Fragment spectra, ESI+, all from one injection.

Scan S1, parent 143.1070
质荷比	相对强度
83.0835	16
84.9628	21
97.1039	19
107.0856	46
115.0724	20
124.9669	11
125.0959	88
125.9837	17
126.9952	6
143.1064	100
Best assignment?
Ion C8H15O2+, likely [M+H]+ of C8H14O2; structure open. tR 74 s.
Candidates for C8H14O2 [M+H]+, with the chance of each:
- gamma-Octanolactone, CCCCC1CCC(=O)O1 (25%)
- 2,2,5,5-tetramethyloxolan-3-one, CC1(C)CC(=O)C(C)(C)O1 (3%)
- other (72%)
Peak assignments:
- m/z 143.1064 C8H15O2+ precursor
- m/z 125.0959 C8H13O+ (H2O lost)
- m/z 107.0856 C8H11+ (2 H2O lost)
- m/z 83.0835 C6H11+ (C2H4O2 lost)

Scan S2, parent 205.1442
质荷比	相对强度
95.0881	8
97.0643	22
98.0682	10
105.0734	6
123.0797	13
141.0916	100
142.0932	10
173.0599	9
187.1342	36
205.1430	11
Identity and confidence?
Ion C10H21O4+, likely [M+H]+ of C10H20O4; structure open. tR 169 s.
Peak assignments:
- m/z 205.1430 C10H21O4+ precursor
- m/z 187.1342 C10H19O3+ (H2O lost)
- m/z 141.0916 C8H13O2+ (C2H8O2 lost)
- m/z 123.0797 C8H11O+ (C2H10O3 lost)
- m/z 97.0643 C6H9O+

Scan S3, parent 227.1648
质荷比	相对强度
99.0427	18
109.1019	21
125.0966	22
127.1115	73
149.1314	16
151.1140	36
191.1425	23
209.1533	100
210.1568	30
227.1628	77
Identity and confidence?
The ion is C13H23O3+. tR 179 s.
Peak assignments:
- m/z 227.1628 C13H23O3+ precursor
- m/z 209.1533 C13H21O2+ (H2O lost)
- m/z 191.1425 C13H19O+ (2 H2O lost)
- m/z 149.1314 C11H17+ (C2H6O3 lost)
- m/z 127.1115 C8H15O+
- m/z 125.0966 C8H13O+
- m/z 109.1019 C8H13+
- m/z 99.0427 C5H7O2+

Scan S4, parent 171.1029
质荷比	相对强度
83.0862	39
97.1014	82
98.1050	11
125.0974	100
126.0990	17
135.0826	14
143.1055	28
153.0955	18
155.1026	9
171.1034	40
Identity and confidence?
The ion is C9H15O3+. tR 192 s.
Candidates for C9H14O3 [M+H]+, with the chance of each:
- 3-butyl-3-methyloxolane-2,5-dione, CCCCC1(C)CC(=O)OC1=O (6%)
- 4-butyloxane-2,6-dione, CCCCC1CC(=O)OC(=O)C1 (4%)
- other (90%)
Peak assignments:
- m/z 171.1034 C9H15O3+ precursor
- m/z 143.1055 C8H15O2+ (CO lost)
- m/z 125.0974 C8H13O+ (CH2O2 lost)
- m/z 97.1014 C7H13+ (C2H2O3 lost)
- m/z 83.0862 C6H11+ (C3H4O3 lost)

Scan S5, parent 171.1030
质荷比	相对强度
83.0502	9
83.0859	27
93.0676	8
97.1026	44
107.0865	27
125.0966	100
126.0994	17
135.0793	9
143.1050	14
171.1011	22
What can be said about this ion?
The ion is C9H15O3+. tR 193 s.
Candidates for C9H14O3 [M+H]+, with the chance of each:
- 3-butyl-3-methyloxolane-2,5-dione, CCCCC1(C)CC(=O)OC1=O (5%)
- 3,3,4,4-tetramethyloxane-2,6-dione, CC1(C)CC(=O)OC(=O)C1(C)C (5%)
- 3-methyl-3-propyloxane-2,6-dione, CCCC1(C)CCC(=O)OC1=O (3%)
- other (87%)
Peak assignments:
- m/z 171.1011 C9H15O3+ precursor
- m/z 143.1050 C8H15O2+ (CO lost)
- m/z 135.0793 C9H11O+ (2 H2O lost)
- m/z 125.0966 C8H13O+ (CH2O2 lost)
- m/z 107.0865 C8H11+ (CH2O2 + H2O lost)
- m/z 97.1026 C7H13+ (C2H2O3 lost)
- m/z 83.0859 C6H11+ (C3H4O3 lost)
- m/z 83.0502 C5H7O+ (C4H8O2 lost)

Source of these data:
Source: Homo sapiens
MS platform: maXis
Extract: ethanol-water (1:1)
Material: phone surface swab
Time: 4 months after first collection (Time2)
Method: maXis Impact, ESI positive
Dataset: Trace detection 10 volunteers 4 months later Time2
